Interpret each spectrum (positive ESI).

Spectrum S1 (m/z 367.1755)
>50%	289.1440 [C17H21O4+] 229.1222 271.1335 [C17H19O3+] 243.1382 [C16H19O2+] 349.1653 [C19H25O6+] 317.1391 [C18H21O5+] 215.1073 [C14H15O2+] 275.1282 [C16H19O4+] 257.1170 187.1119 [C13H15O+] 335.1502 [C18H23O6+] 201.1274 [C14H17O+] 229.0865 173.0963 [C12H13O+]
-> C19H27O7+; most likely C19H26O7 as [M+H]+. No structure assigned. Eluted at 433 s.

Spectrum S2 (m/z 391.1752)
>50%	149.0235 [C8H5O3+]
15-50%	391.1760 [precursor] 313.1442 [C19H21O4+]
<15%	359.1508 [C20H23O6+] 253.1229 [C17H17O2+] 267.1387 [C18H19O2+] 373.1614 285.1493 [C18H21O3+] 345.1702 [C20H25O5+] 331.1558 [C19H23O5+] 225.1276 [C16H17O+] 271.1338 [C17H19O3+] 211.1118 [C15H15O+] 341.1394 [C20H21O5+]
-> The ion is C21H27O7+. Eluted at 437 s.

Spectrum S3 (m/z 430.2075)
>50%	335.1497 [C18H23O6+] 381.1548 [C19H25O8+] 363.1444 [C19H23O7+] 303.1234 [C17H19O5+] 395.1713 [C20H27O8+] 321.1337 [C17H21O6+] 317.1391 [C18H21O5+] 275.1284 353.1602 [C18H25O7+] 257.1172 285.1127 [C17H17O4+] 349.1282 [C18H21O7+]
15-50%	215.1075 [C14H15O2+] 331.1182 [C18H19O6+]
-> C20H32NO9+; most likely C20H28O9 as [M+NH4]+. No structure assigned. Eluted at 439 s.

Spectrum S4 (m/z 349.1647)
>50%	349.1659 [precursor] 271.1333 [C17H19O3+] 303.1596 [C18H23O4+] 331.1541 [C19H23O5+] 289.1442 [C17H21O4+]
15-50%	243.1379 229.1227 [C15H17O2+] 285.1490 [C18H21O3+] 317.1394 [C18H21O5+] 183.1167 [C14H15+] 211.1120 [C15H15O+] 171.1169 [C13H15+] 257.1540 [C17H21O2+] 173.0962 [C12H13O+]
-> The ion is C19H25O6+. Eluted at 440 s.

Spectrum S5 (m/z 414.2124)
>50%	319.1547 [C18H23O5+] 365.1604 [C19H25O7+] 379.1761 [C20H27O7+] 347.1495 [C19H23O6+] 301.1440 [C18H21O4+] 287.1282 [C17H19O4+] 259.1336 181.1225 [C11H17O2+] 397.1867 [C20H29O8+]
15-50%	333.1705 [C19H25O5+] 273.1490 [C17H21O3+] 305.1388 [C17H21O5+] 361.1650 [C20H25O6+] 351.1812 [C19H27O6+]
-> C20H32NO8+; most likely C20H28O8 as [M+NH4]+. No structure assigned. Eluted at 443 s.

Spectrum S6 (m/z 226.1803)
>50%	226.1803 [precursor] 180.1749 [C12H22N+]
15-50%	163.1484 [C12H19+] 81.0706 [C6H9+] 83.0862 [C6H11+] 95.0861 [C7H11+] 107.0860 [C8H11+] 121.1016 [C9H13+] 208.1700 [C13H22NO+] 97.1017 [C7H13+]
<15%	166.1226 93.0705 [C7H9+] 181.1588 [C12H21O+] 173.1329 [C13H17+]
-> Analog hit: Brassylic acid | O=C(O)CCCCCCCCCCCC(=O)O | [M+H-H2O]+ | delta -0.9840 | +HN -O. That gives C13H24NO2+. Most simply O replaced by NH (such as acid to amide), position undetermined. The link is tentative. Eluted at 444 s.

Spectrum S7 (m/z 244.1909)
>50%	226.1804 [C13H24NO2+]
15-50%	180.1748 [C12H22N+]
<15%	163.1483 [C12H19+] 208.1698 [C13H22NO+] 81.0706 [C6H9+] 95.0861 [C7H11+] 107.0860 [C8H11+] 83.0862 [C6H11+] 181.1588 [C12H21O+] 198.1854 [C12H24NO+] 121.1016 [C9H13+] 173.1327 [C13H17+] 97.1018 [C7H13+] 93.0705
-> C13H26NO3+; most likely C13H25NO3 as [M+H]+. No structure assigned. Class: Fatty Acyls. Eluted at 444 s.
Ranked candidates for C13H25NO3 [M+H]+: 13-amino-13-oxotridecanoic acid, NC(=O)CCCCCCCCCCCC(=O)O (in silico), p=0.21; none of these, p=0.79

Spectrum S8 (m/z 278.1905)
>50%	278.1905 [precursor]
15-50%	233.1326 [C18H17+] 91.0548 [C7H7+ benzyl/tropylium] 105.0703 [C8H9+] 117.0702 [C9H9+]
<15%	191.0856 [C15H11+] 155.0857 [C12H11+] 84.0814 [C5H10N+] 218.1091 [C17H14+•] 205.1013 [C16H13+ (piece *C=C1c2ccccc2CCc2ccccc21)] 179.0856 [C14H11+] 129.0701 [C10H9+] 178.0778 204.0935
-> C20H23N, seen as [M+H]+. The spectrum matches Amitriptyline, CN(C)CCC=C1c2ccccc2CCc2ccccc21 (MSI level 2). Eluted at 448 s.

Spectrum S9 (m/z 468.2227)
>50%	373.1652 [C21H25O6+] 433.1855 401.1595 [C22H25O7+] 419.1767 355.1542 [C21H23O5+] 359.1494 [C20H23O6+] 313.1436 341.1389 [C20H21O5+] 451.2004 405.1924 [C22H29O7+] 391.1775 [C21H27O7+] 299.1285
15-50%	295.1332 285.1488 [C18H21O3+]
-> C23H34NO9+; most likely C23H30O9 as [M+NH4]+. No structure assigned. Eluted at 449 s.

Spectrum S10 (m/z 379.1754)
>50%	379.1755 [precursor] 301.1440 [C18H21O4+] 255.1387 [C17H19O2+] 241.1224 [C16H17O2+] 361.1646 [C20H25O6+] 347.1494 [C19H23O6+] 273.1492 [C17H21O3+] 287.1282 [C17H19O4+] 227.1076 [C15H15O2+] 319.1548 [C18H23O5+] 213.1273 259.1336 [C16H19O3+] 171.1174 [C13H15+] 315.1595 [C19H23O4+]
-> The ion is C20H27O7+. Eluted at 453 s.

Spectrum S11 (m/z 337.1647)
>50%	259.1331 [C16H19O3+] 319.1548 [C18H23O5+] 231.1382 [C15H19O2+] 337.1649 [precursor] 217.1225 [C14H17O2+] 171.1170 [C13H15+] 213.1275 [C15H17O+] 291.1596 [C17H23O4+] 277.1438 [C16H21O4+] 273.1490 [C17H21O3+] 241.1226 [C16H17O2+] 199.1123 [C14H15O+] 245.1177 [C15H17O3+] 287.1281 [C17H19O4+]
-> The ion is C18H25O6+. Eluted at 454 s.

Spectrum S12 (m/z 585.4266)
>50%	585.4271 [precursor]
15-50%	246.2219 [C17H28N+] 567.4160 [C35H55N2O4+]
<15%	96.0813 [C6H10N+] 508.3808 95.0500 133.1016 549.4070 93.0704 119.0860 264.2323 123.1045 136.1121 105.0704
-> The ion is C35H57N2O5+. Eluted at 455 s.

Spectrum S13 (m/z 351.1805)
>50%	273.1492 [C17H21O3+] 333.1704 [C19H25O5+] 351.1813 [precursor] 245.1541 [C16H21O2+] 231.1017 [C14H15O3+] 319.1549 [C18H23O5+] 231.1381 [C15H19O2+] 255.1382 [C17H19O2+] 287.1649 [C18H23O3+] 203.1067 [C13H15O2+] 273.1129 [C16H17O4+] 291.1237 [C16H19O5+] 301.1445 [C18H21O4+] 315.1599 [C19H23O4+]
-> C19H27O6+; most likely C19H26O6 as [M+H]+. No structure assigned. Eluted at 459 s.

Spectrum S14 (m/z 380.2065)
>50%	345.1699 [C20H25O5+] 363.1807 [C20H27O6+] 342.2430 317.1752 [C19H25O4+]
15-50%	285.1487 [C18H21O3+] 299.1643 [C19H23O3+] 303.1592 [C18H23O4+] 257.1537 [C17H21O2+] 331.1546 [C19H23O5+] 327.1593 [C20H23O4+] 363.1419 243.1384 [C16H19O2+] 313.1434 271.1693 [C18H23O2+]
-> C20H30NO6+; most likely C20H26O6 as [M+NH4]+. No structure assigned. Eluted at 463 s.

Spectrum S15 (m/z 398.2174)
>50%	363.1811 [C20H27O6+] 349.1281 303.1232 [C17H19O5+] 381.1536 303.1596 [C18H23O4+] 349.1656 [C19H25O6+] 381.1924 [C20H29O7+] 321.1334 [C17H21O6+] 331.1546 [C19H23O5+] 321.1706 [C18H25O5+] 363.1429 335.1861 [C19H27O5+] 289.1076 243.1017
-> C20H32NO7+; most likely C20H28O7 as [M+NH4]+. No structure assigned. Eluted at 464 s.

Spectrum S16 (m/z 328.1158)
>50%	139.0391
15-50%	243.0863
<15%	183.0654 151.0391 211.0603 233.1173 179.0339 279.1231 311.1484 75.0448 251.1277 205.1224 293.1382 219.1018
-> No annotation. Eluted at 467 s.

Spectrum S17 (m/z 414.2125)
>50%	181.1224 [C11H17O2+]
15-50%	319.1541 [C18H23O5+] 365.1600 [C19H25O7+] 379.1751 [C20H27O7+] 347.1490 [C19H23O6+] 287.1281 [C17H19O4+] 301.1436 [C18H21O4+] 163.1119 [C11H15O+] 259.1332 305.1382 337.1649 [C18H25O6+] 273.1486 [C17H21O3+] 125.0600 [C7H9O2+]
<15%	397.1901
-> C20H32NO8+; most likely C20H28O8 as [M+NH4]+. No structure assigned. Eluted at 467 s.

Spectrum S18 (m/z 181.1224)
>50%	181.1225 [precursor]
15-50%	135.1171 [C10H15+] 163.1119 [C11H15O+]
<15%	107.0860 [C8H11+] 121.1015 [C9H13+] 95.0861 [C7H11+] 145.1013 [C11H13+] 93.0705 [C7H9+] 139.0755 [C8H11O2+] 125.0600 [C7H9O2+] 123.0808 [C8H11O+] 81.0706 [C6H9+] 121.0651 [C8H9O+] 119.0859 [C9H11+]
-> Putatively Dihydroactinidiolide (C11H16O2, [M+H]+): C1CCC2(C)OC(=O)C=C2C1(C)C. Compound class: Organoheterocyclic compounds / Benzofurans. Possibly an in-source product of S17. Eluted at 468 s.

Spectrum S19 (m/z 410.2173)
>50%	375.1812 [C21H27O6+] 393.1919 [C21H29O7+] 315.1597 [C19H23O4+] 343.1549 [C20H23O5+] 361.1659 [C20H25O6+] 361.1282 347.1861 [C20H27O5+] 333.1706 [C19H25O5+] 329.1755 [C20H25O4+]
15-50%	333.1334 [C18H21O6+] 297.1490 [C19H21O3+] 315.1230 [C18H19O5+] 393.1522 357.1699 [C21H25O5+]
-> C21H32NO7+; most likely C21H28O7 as [M+NH4]+. No structure assigned. Eluted at 470 s.

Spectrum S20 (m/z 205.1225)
>50%	205.1225 [precursor]
15-50%	85.0291 [C4H5O2+]
<15%	163.1119 [C11H15O+] 119.0858 [C9H11+] 121.1015 [C9H13+] 145.1013 [C11H13+] 107.0859 [C8H11+] 93.0704 [C7H9+] 175.1117 [C12H15O+] 159.1169 [C12H15+] 147.0806 [C10H11O+] 187.1118 [C13H15O+] 105.0703 [C8H9+] 109.0651 [C7H9O+]
-> The ion is C13H17O2+. Eluted at 471 s.

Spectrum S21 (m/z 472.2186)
>50%	423.1665 [C21H27O9+] 345.1337 [C19H21O6+] 405.1516 377.1597 [C20H25O7+] 317.1390 363.1441 [C19H23O7+] 303.1234 285.1127 437.1789
15-50%	327.1234 [C19H19O5+] 373.1278 299.1283 257.1169 313.1073
-> The ion is C22H34NO10+. Eluted at 473 s.

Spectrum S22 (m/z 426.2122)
>50%	377.1603 [C20H25O7+] 331.1544 [C19H23O5+] 391.1754 [C21H27O7+] 359.1495 [C20H23O6+] 409.1874 [C21H29O8+] 313.1438 [C19H21O4+] 271.1335 349.1651 [C19H25O6+] 299.1284 [C18H19O4+] 317.1391 [C18H21O5+]
15-50%	363.1810 [C20H27O6+] 285.1491 [C18H21O3+] 101.0603 [C5H9O2+] 303.1598 [C18H23O4+]
-> C21H32NO8+; most likely C21H28O8 as [M+NH4]+. No structure assigned. Eluted at 474 s.

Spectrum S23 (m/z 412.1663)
>50%	412.1659 [precursor] 278.1291 [C17H16N3O+]
15-50%	107.0496 [C7H7O+] 200.0821 [C11H10N3O+]
<15%	288.1134 [C18H14N3O+] 261.1022 363.1439 91.0548 [C7H7+] 317.1386 377.1586 395.1667 257.1178 394.1552 [C25H20N3O2+] 303.1232
-> Level 3: C25H21N3O3 | [M+H]+ | Coelenteramide or isomer | Oc1ccc(-c2cnc(NC(=O)Cc3ccc(O)cc3)c(Cc3ccccc3)n2)cc1. Compound class: Benzene and substituted derivatives. Eluted at 475 s.

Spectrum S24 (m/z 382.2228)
>50%	347.1856 [C20H27O5+] 365.1971 [C20H29O6+]
15-50%	301.1795 273.1847 319.1914 [C19H27O4+] 291.1953
<15%	147.1169 [C11H15+] 245.1172 217.1224 [C14H17O2+] 365.1584 329.1755 [C20H25O4+] 139.0756 [C8H11O2+] 283.1689 195.1382 [C12H19O2+]
-> C20H32NO6+; most likely C20H28O6 as [M+NH4]+. No structure assigned. Eluted at 482 s.

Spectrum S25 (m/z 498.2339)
>50%	115.0758 [C6H11O2+] 449.1841 [C23H29O9+] 403.1750 431.1688 371.1492 [C21H23O6+] 343.1542
15-50%	325.1441 389.1612 [C21H25O7+] 117.0914 [C6H13O2+] 311.1281 283.1331 385.1641 353.1379 481.2099 [C24H33O10+]
-> C24H36NO10+; most likely C24H32O10 as [M+NH4]+. No structure assigned. Eluted at 484 s.

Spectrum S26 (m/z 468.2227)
>50%	419.1706 [C22H27O8+] 373.1649 [C21H25O6+] 433.1795 401.1576 313.1436 391.1770 [C21H27O7+] 451.2001 [C23H31O9+] 341.1386 [C20H21O5+] 359.1494 [C20H23O6+]
15-50%	295.1330 331.1543 [C19H23O5+] 355.1541 [C21H23O5+] 327.1593 [C20H23O4+] 253.1233 [C17H17O2+]
-> C23H34NO9+; most likely C23H30O9 as [M+NH4]+. No structure assigned. Eluted at 485 s.

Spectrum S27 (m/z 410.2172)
>50%	375.1805 [C21H27O6+] 361.1651 [C20H25O6+] 315.1592 [C19H23O4+] 393.1948 343.1546 [C20H23O5+] 333.1700 [C19H25O5+] 347.1859 [C20H27O5+] 255.1380
15-50%	329.1750 [C20H25O4+] 301.1434 297.1488 [C19H21O3+] 101.0602 [C5H9O2+] 361.1276 283.1330 [C18H19O3+]
-> The ion is C21H32NO7+. Eluted at 492 s.

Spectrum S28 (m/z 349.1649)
>50%	349.1646 [precursor] 271.1335 [C17H19O3+] 229.1225 [C15H17O2+] 243.1381 [C16H19O2+] 289.1441 [C17H21O4+] 317.1387 [C18H21O5+] 257.1172 331.1543 [C19H23O5+] 331.1913 211.1125 [C15H15O+] 215.1071 [C14H15O2+] 225.1272
15-50%	171.1173 [C13H15+] 119.0860 [C9H11+]
-> The ion is C19H25O6+. Eluted at 494 s.

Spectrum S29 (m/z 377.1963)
>50%	299.1648 [C19H23O3+] 345.1703 [C20H25O5+] 359.1860 [C21H27O5+] 377.1974 [precursor] 285.1490 [C18H21O3+] 327.1600 [C20H23O4+] 345.1339 271.1332 [C17H19O3+] 281.1539 [C19H21O2+] 317.1753 [C19H25O4+] 157.1014 [C12H13+] 171.1167 [C13H15+] 299.1281 [C18H19O4+] 317.1391 [C18H21O5+]
-> The ion is C21H29O6+. Eluted at 495 s.

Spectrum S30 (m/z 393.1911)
>50%	315.1596 [C19H23O4+] 255.1380 [C17H19O2+] 393.1931 [precursor] 283.1335 [C18H19O3+] 301.1441 [C18H21O4+] 375.1804 [C21H27O6+] 361.1655 [C20H25O6+] 343.1546 [C20H23O5+] 241.1229 [C16H17O2+] 333.1709 [C19H25O5+] 297.1494 [C19H21O3+] 287.1649 [C18H23O3+] 269.1542 [C18H21O2+] 213.1280 [C15H17O+]
-> The ion is C21H29O7+. Eluted at 498 s.

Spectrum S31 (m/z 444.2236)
>50%	395.1729 [C20H27O8+] 317.1386 [C18H21O5+] 349.1655 [C19H25O6+] 377.1595 [C20H25O7+] 335.1494 [C18H23O6+] 363.1442 [C19H23O7+] 345.1334 [C19H21O6+] 257.1180 409.1878 [C21H29O8+] 299.1281 [C18H19O4+] 289.1437 229.1225 [C15H17O2+] 275.1280 285.1122
-> C21H34NO9+; most likely C21H30O9 as [M+NH4]+. No structure assigned. Eluted at 500 s.

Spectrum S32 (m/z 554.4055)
>50%	554.4058 [precursor]
15-50%	536.3951 [C31H54NO6+] 518.3845 [C31H52NO5+]
<15%	156.1021 [C8H14NO2+] 312.2171 [C17H30NO4+] 238.1801 95.0861 [C7H11+] 444.3478 [C28H46NO3+] 462.3582 [C28H48NO4+] 500.3735 294.2064 [C17H28NO3+] 480.3690 [C28H50NO5+] 107.0859 [C8H11+] 138.0914 [C8H12NO+]
-> C31H56NO7+; most likely C31H55NO7 as [M+H]+. No structure assigned. Eluted at 503 s.

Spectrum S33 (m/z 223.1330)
>50%	191.1068 [C12H15O2+] 163.1119 [C11H15O+] 135.1171 [C10H15+]
15-50%	145.1014 [C11H13+]
<15%	121.1015 [C9H13+] 107.0860 [C8H11+] 223.1319 [precursor] 93.0704 [C7H9+] 119.0859 [C9H11+] 163.0394 135.0809 149.0962 121.0652 91.0547
-> The ion is C13H19O3+. Eluted at 506 s.

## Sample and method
Source given for the study: environmental samples
MS platform: Q Exactive
Preparation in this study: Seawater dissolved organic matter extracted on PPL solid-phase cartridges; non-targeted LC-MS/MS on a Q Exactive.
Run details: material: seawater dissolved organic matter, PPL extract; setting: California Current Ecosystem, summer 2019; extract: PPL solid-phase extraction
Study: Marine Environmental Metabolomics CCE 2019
